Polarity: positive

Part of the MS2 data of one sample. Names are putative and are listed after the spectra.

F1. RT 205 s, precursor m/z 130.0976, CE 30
| 70.0657 | 100 | "C4H8N+ loss of CH4N2O"
| 71.0496 | 4 | "C4H7O+ loss of CH5N3"
| 84.0448 | 4 | "C4H6NO+ loss of CH6N2"
| 84.0812 | 2 |
| 86.0064 | 23 |
| 86.0970 | 6 |
| 112.0760 | 2 |
| 112.0872 | 14 | "C5H10N3+ loss of H2O"
| 130.0974 | 4 | "C5H12N3O+ precursor"
F2. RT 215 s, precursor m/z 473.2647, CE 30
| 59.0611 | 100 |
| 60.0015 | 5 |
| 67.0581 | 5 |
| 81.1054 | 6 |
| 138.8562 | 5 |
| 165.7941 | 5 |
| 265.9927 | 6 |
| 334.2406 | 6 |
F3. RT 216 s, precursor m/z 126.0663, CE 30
| 56.0501 | 1 | "C3H6N+ loss of C2H2N2O"
| 68.9738 | 1 |
| 80.0378 | 1 |
| 81.0453 | 2 | "C4H5N2+ loss of CH3NO"
| 83.0608 | 8 | "C4H7N2+ loss of HNCO"
| 83.0861 | 2 |
| 84.0812 | 1 |
| 84.0904 | 1 |
| 108.0558 | 4 | "C5H6N3+ loss of H2O"
| 109.0399 | 10 | "C5H5N2O+ loss of NH3"
| 126.0662 | 100 | "C5H8N3O+ precursor"
F4. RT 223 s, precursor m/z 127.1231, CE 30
| 58.0658 | 11 | "C3H8N+ loss of C4H7N"
| 84.0813 | 100 | "C5H10N+ loss of C2H5N"
| 127.1230 | 3 | "C7H15N2+ precursor"
F5. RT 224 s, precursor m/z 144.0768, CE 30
| 56.0501 | 3 |
| 83.0609 | 40 | "C4H7N2+ loss of CH3NO2"
| 84.0449 | 6 | "C4H6NO+ loss of CH4N2O"
| 84.0813 | 2 |
| 101.0713 | 100 | "C4H9N2O+ loss of HNCO"
| 116.9721 | 4 |
| 121.9664 | 3 |
| 144.0766 | 28 | "C5H10N3O2+ precursor"
F6. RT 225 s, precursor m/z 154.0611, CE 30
| 56.0501 | 1 | "C3H6N+ loss of C3H2N2O2"
| 68.0502 | 1 | "C4H6N+ loss of C2H2N2O2"
| 69.0452 | 2 | "C3H5N2+ loss of C3H3NO2"
| 70.0292 | 3 | "C3H4NO+ loss of C3H4N2O"
| 83.0609 | 7 | "C4H7N2+ loss of C2HNO2"
| 84.0447 | 1 | "C4H6NO+ loss of C2H2N2O"
| 95.0244 | 2 | "C4H3N2O+ loss of C2H5NO"
| 97.0400 | 4 | "C4H5N2O+ loss of C2H3NO"
| 109.0763 | 1 |
| 111.0556 | 5 | "C5H7N2O+ loss of HNCO"
| 111.0594 | 1 |
| 111.0959 | 1 |
| 112.0511 | 1 | "C4H6N3O+ loss of C2H2O"
| 125.0582 | 2 | "C5H7N3O+•"
| 126.0663 | 1 | "C5H8N3O+ loss of CO"
| 136.0504 | 6 | "C6H6N3O+ loss of H2O"
| 137.0346 | 5 | "C6H5N2O2+ loss of NH3"
| 150.9075 | 1 |
| 154.0610 | 100 | "C6H8N3O2+ precursor"
F7. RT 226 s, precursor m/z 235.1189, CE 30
| 57.0705 | 4 |
| 59.9582 | 1 |
| 70.0657 | 11 | "C4H8N+ loss of C7H7N3O2"
| 74.0769 | 1 |
| 82.0530 | 4 |
| 93.0449 | 1 |
| 110.0715 | 29 | "C5H8N3+ loss of C6H7NO2"
| 138.0660 | 2 | "C6H8N3O+ loss of C5H7NO"
| 162.1024 | 7 | "C9H12N3+ loss of C2H3NO2"
| 166.0609 | 5 | "C7H8N3O2+ loss of C4H7N"
| 179.1064 | 5 |
| 207.1239 | 4 | "C10H15N4O+ loss of CO"
| 215.7868 | 1 |
| 217.1080 | 2 | "C11H13N4O+ loss of H2O"
| 235.1186 | 100 | "C11H15N4O2+ precursor"
F8. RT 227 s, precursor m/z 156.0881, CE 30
| 114.0663 | 100 | "C4H8N3O+ loss of CH2N2"
| 139.0613 | 16 | "C5H7N4O+ loss of NH3"
| 156.0878 | 25 | "C5H10N5O+ precursor"
F9. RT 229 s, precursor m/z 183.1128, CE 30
| 68.0501 | 10 | "C4H6N+ loss of C5H9NO2"
| 70.0658 | 20 | "C4H8N+ loss of C5H7NO2"
| 96.0446 | 5 | "C5H6NO+ loss of C4H9NO"
| 96.9378 | 3 |
| 98.0604 | 14 | "C5H8NO+ loss of C4H7NO"
| 98.9846 | 17 |
| 102.9483 | 2 |
| 108.0446 | 14 | "C6H6NO+ loss of C3H9NO"
| 108.0809 | 3 |
| 110.0601 | 3 |
| 118.0650 | 2 |
| 120.0808 | 7 | "C8H10N+ loss of CH5NO2"
| 127.0156 | 5 |
| 131.9741 | 4 |
| 132.9587 | 3 |
| 136.0757 | 100 | "C8H10NO+ loss of CH5NO"
| 147.0915 | 6 | "C9H11N2+ loss of 2 H2O"
| 148.0756 | 16 | "C9H10NO+ loss of H2O + NH3"
| 155.0755 | 3 |
| 155.9745 | 8 |
| 165.1023 | 13 | "C9H13N2O+ loss of H2O"
| 166.0862 | 47 | "C9H12NO2+ loss of NH3"
| 177.9557 | 3 |
| 183.1127 | 19 | "C9H15N2O2+ precursor"
F10. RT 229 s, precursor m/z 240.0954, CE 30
| 82.9262 | 2 |
| 89.0601 | 2 |
| 89.9419 | 2 |
| 109.0739 | 3 |
| 137.0683 | 4 | "C5H10N2NaO+ loss of C3H5NO3"
| 138.0525 | 2 |
| 152.0793 | 19 | "C5H11N3NaO+ loss of C3H4O3"
| 153.0633 | 3 | "C5H10N2NaO2+ loss of C3H5NO2"
| 179.0789 | 2 |
| 197.0895 | 7 | "C7H14N2NaO3+ loss of HNCO"
| 198.0846 | 5 | "C6H13N3NaO3+ loss of C2H2O"
| 223.0687 | 67 | "C8H12N2NaO4+ loss of NH3"
| 229.1872 | 1 |
| 240.0952 | 100 | "C8H15N3NaO4+ precursor"
F11. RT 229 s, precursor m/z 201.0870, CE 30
| 60.0450 | 3 |
| 70.0657 | 100 | "C4H8N+ loss of C4H5NO4"
| 86.0605 | 2 |
| 113.0711 | 80 | "C5H9N2O+ loss of C3H4O3"
| 114.0551 | 67 | "C5H8NO2+ loss of C3H5NO2"
| 115.0867 | 17 | "C5H11N2O+ loss of C3H2O3"
| 116.0706 | 5 | "C5H10NO2+ loss of C3H3NO2"
| 159.0763 | 58 | "C6H11N2O3+ loss of C2H2O"
F12. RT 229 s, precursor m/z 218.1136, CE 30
| 60.0450 | 6 | "C2H6NO+ loss of C6H10N2O3"
| 70.0657 | 62 | "C4H8N+ loss of C4H8N2O4"
| 113.0711 | 39 | "C5H9N2O+ loss of C3H7NO3"
| 114.0551 | 73 | "C5H8NO2+ loss of C3H8N2O2"
| 115.0867 | 27 | "C5H11N2O+ loss of C3H5NO3"
| 139.0862 | 2 | "C7H11N2O+ loss of CH5NO3"
| 155.0812 | 8 | "C7H11N2O2+ loss of CH5NO2"
| 157.0970 | 6 | "C7H13N2O2+ loss of CH3NO2"
| 159.0762 | 100 | "C6H11N2O3+ loss of C2H5NO"
| 183.0762 | 13 | "C8H11N2O3+ loss of H2O + NH3"
| 201.0867 | 35 | "C8H13N2O4+ loss of NH3"
F13. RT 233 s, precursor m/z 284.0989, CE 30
| 71.0134 | 6 | "C3H3O2+"
| 136.0617 | 100 |
| 266.0881 | 13 | "C10H12N5O4+ loss of H2O"
| 284.0986 | 22 | "C10H14N5O5+ precursor"
F14. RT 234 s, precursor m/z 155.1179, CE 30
| 67.0548 | 2 |
| 68.0501 | 3 |
| 70.0658 | 13 | "C4H8N+ loss of C4H7NO"
| 72.0814 | 15 | "C4H10N+ loss of C4H5NO"
| 84.0450 | 3 |
| 86.0606 | 20 | "C4H8NO+ loss of C4H7N"
| 96.0448 | 46 | "C5H6NO+ loss of C3H9N"
| 98.9847 | 8 |
| 109.0763 | 6 | "C6H9N2+ loss of C2H6O"
| 110.0968 | 3 |
| 137.1073 | 14 | "C8H13N2+ loss of H2O"
| 138.0913 | 100 | "C8H12NO+ loss of NH3"
| 155.1178 | 17 | "C8H15N2O+ precursor"
F15. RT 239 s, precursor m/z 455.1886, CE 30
| 112.0509 | 100 | "C4H6N3O+"
| 228.0978 | 13 | "C9H14N3O4+"
F16. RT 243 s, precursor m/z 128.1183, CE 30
| 55.0549 | 4 | "C4H7+ loss of C2H7N3"
| 60.0450 | 4 |
| 68.9633 | 3 |
| 69.0453 | 31 | "C3H5N2+ loss of C3H9N"
| 69.0705 | 12 | "C5H9+ loss of CH5N3"
| 70.0658 | 12 | "C4H8N+ loss of C2H6N2"
| 72.0814 | 88 | "C4H10N+ loss of C2H4N2"
| 82.0657 | 6 | "C5H8N+ loss of CH6N2"
| 83.0861 | 13 |
| 84.0813 | 100 | "C5H10N+ loss of CH4N2"
| 85.0515 | 6 |
| 86.0485 | 4 |
| 86.0547 | 5 |
| 86.0606 | 3 |
| 86.0970 | 12 | "C5H12N+ loss of CH2N2"
| 100.0761 | 4 |
| 101.1077 | 8 | "C5H13N2+ loss of HCN"
| 111.0919 | 91 | "C6H11N2+ loss of NH3"
F17. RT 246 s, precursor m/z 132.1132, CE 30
| 55.0549 | 26 | "C4H7+ loss of CH7N3O"
| 58.0658 | 100 | "C3H8N+ loss of C2H6N2O"
| 59.0736 | 84 |
| 60.0563 | 28 |
| 60.0814 | 4 |
| 69.0703 | 3 |
| 72.0813 | 5 | "C4H10N+ loss of CH4N2O"
| 73.0654 | 55 | "C4H9O+ loss of CH5N3"
| 86.0969 | 3 |
| 88.0219 | 6 |
| 90.0918 | 25 | "C4H12NO+ loss of CH2N2"
| 114.0914 | 3 |
| 132.1130 | 64 | "C5H14N3O+ precursor"
F18. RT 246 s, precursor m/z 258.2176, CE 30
| 55.0548 | 2 |
| 60.9611 | 1 |
| 65.9363 | 1 |
| 70.0658 | 1 |
| 72.0813 | 55 | "C4H10N+ loss of C9H18N2O2"
| 73.0042 | 1 |
| 83.0107 | 1 |
| 89.1076 | 2 | "C4H13N2+ loss of C9H15NO2"
| 107.0857 | 2 | "C8H11+ loss of C5H17N3O2"
| 124.1121 | 3 | "C8H14N+ loss of C5H14N2O2"
| 126.0662 | 3 | "C5H8N3O+ loss of C8H20O"
| 135.0806 | 2 |
| 152.1068 | 4 |
| 169.1333 | 6 | "C9H17N2O+ loss of C4H11NO"
| 170.1174 | 19 | "C9H16NO2+ loss of C4H12N2"
| 223.1799 | 15 |
| 224.1640 | 14 |
| 241.1907 | 33 | "C13H25N2O2+ loss of NH3"
| 258.2173 | 100 | "C13H28N3O2+ precursor"
F19. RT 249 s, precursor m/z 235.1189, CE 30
| 57.0706 | 1 |
| 70.0657 | 12 | "C4H8N+ loss of C7H7N3O2"
| 82.0531 | 3 |
| 83.0610 | 1 |
| 110.0715 | 27 | "C5H8N3+ loss of C6H7NO2"
| 121.0397 | 1 |
| 123.0553 | 1 |
| 138.0661 | 2 | "C6H8N3O+ loss of C5H7NO"
| 149.0709 | 1 |
| 162.1023 | 6 | "C9H12N3+ loss of C2H3NO2"
| 166.0610 | 5 | "C7H8N3O2+ loss of C4H7N"
| 179.1066 | 1 |
| 190.0970 | 1 | "C10H12N3O+ loss of CH3NO"
| 207.1238 | 6 | "C10H15N4O+ loss of CO"
| 217.1083 | 2 | "C11H13N4O+ loss of H2O"
| 218.0920 | 1 |
| 235.1186 | 100 | "C11H15N4O2+ precursor"
F20. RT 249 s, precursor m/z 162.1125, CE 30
| 58.0656 | 1 |
| 60.0815 | 28 | "C3H10N+ loss of C4H6O3"
| 85.0289 | 8 | "C4H5O2+ loss of C3H11NO"
| 102.0917 | 8 | "C5H12NO+ loss of C2H4O2"
| 103.0393 | 31 | "C4H7O3+ loss of C3H9N"
| 121.0496 | 1 |
| 133.9649 | 1 |
| 134.0681 | 1 |
| 162.1124 | 100 | "C7H16NO3+ precursor"
F21. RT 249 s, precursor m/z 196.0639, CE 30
| 70.0658 | 2 | "C4H8N+ loss of C2H6O4S"
| 87.0684 | 1 |
| 100.0761 | 15 | "C5H10NO+ methylene-morpholinium"
| 108.0117 | 1 | "C2H6NO2S+ loss of C4H8O2"
| 114.0915 | 5 | "C6H12NO+ loss of H2O3S"
| 152.0376 | 2 | "C4H10NO3S+ loss of C2H4O"
| 196.0638 | 100 | "C6H14NO4S+ precursor"
F22. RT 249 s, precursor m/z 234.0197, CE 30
| 57.9502 | 2 |
| 73.0289 | 3 | "C3H5O2+ loss of C3H8KNO2S"
| 92.0647 | 2 |
| 115.1436 | 2 |
| 116.0706 | 5 | "C5H10NO2+ loss of CH3KO2S"
| 163.1071 | 2 |
| 234.0194 | 100 | "C6H13KNO4S+ precursor"

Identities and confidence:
F1 (130.0976): C5H12N3O+; most likely C5H11N3O as [M+H]+. No structure assigned.
Ranked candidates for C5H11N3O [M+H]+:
4-guanidinobutanal, N=C(N)NCCCC=O, p=0.30
2-hydroxypyrrolidine-1-carboximidamide, N=C(N)N1CCCC1O, p=0.15
other, p=0.55
F2 (473.2647): Not annotated.
F3 (126.0663): [M+H]+, C5H7N3O, Cc1cnc(=O)[nH]c1N, 5-methylcytosine [level 2]
F4 (127.1231): Composition C7H15N2+; not identified further.
F5 (144.0768): Composition C5H10N3O2+; not identified further.
F6 (154.0611): C6H8N3O2+; most likely C6H7N3O2 as [M+H]+. No structure assigned.
F7 (235.1189): [M+H]+, C11H14N4O2, O=C1NC(Cc2cnc[nH]2)C(=O)N2CCCC12, Cyclo(his-pro) [level 2]
F8 (156.0881): C5H10N5O+; most likely C5H9N5O as [M+H]+. No structure assigned.
F9 (183.1128): Composition C9H15N2O2+; not identified further.
F10 (240.0954): Best structure, with high confidence: Acetylcitrulline, CC(=O)NC(CCCNC(N)=O)C(=O)O (C8H15N3O4, [M+Na]+).
Ranked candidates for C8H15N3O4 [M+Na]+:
Acetylcitrulline, CC(=O)NC(CCCNC(N)=O)C(=O)O, p=0.97
other, p=0.03
F11 (201.0870): Composition C8H13N2O4+; not identified further. Likely class: Carboxylic acids and derivatives. May be an in-source fragment of F12.
F12 (218.1136): Putatively Acetylcitrulline (C8H15N3O4, [M+H]+): CC(=O)NC(CCCNC(N)=O)C(=O)O
F13 (284.0989): C10H14N5O5+; most likely C10H13N5O5 as [M+H]+. No structure assigned. Likely class: Purine nucleosides.
F14 (155.1179): Composition C8H15N2O+; not identified further.
F15 (455.1886): Composition C18H27N6O8+; not identified further.
Ranked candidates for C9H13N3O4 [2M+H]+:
Deoxycytidine, N=c1ccn(C2CC(O)C(CO)O2)c(O)n1, p=0.30
CC1OC(n2ccc(N)nc2=O)C(O)C1O, p=0.03
other, p=0.67
F16 (128.1183): Composition C6H14N3+; not identified further.
F17 (132.1132): Composition C5H14N3O+; not identified further.
F18 (258.2176): C13H28N3O2+; most likely C13H27N3O2 as [M+H]+. No structure assigned.
F19 (235.1189): [M+H]+ of Cyclo(his-pro) (C11H14N4O2); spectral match. O=C1NC(Cc2cnc[nH]2)C(=O)N2CCCC12
F20 (162.1125): Composition C7H16NO3+; not identified further.
F21 (196.0639): [M+H]+ of MES (C6H13NO4S); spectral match. O=S(=O)(O)CCN1CCOCC1
F22 (234.0197): Best structure, with high confidence: MES, O=S(=O)(O)CCN1CCOCC1 (C6H13NO4S, [M+K]+). This ion alone may not settle the call.
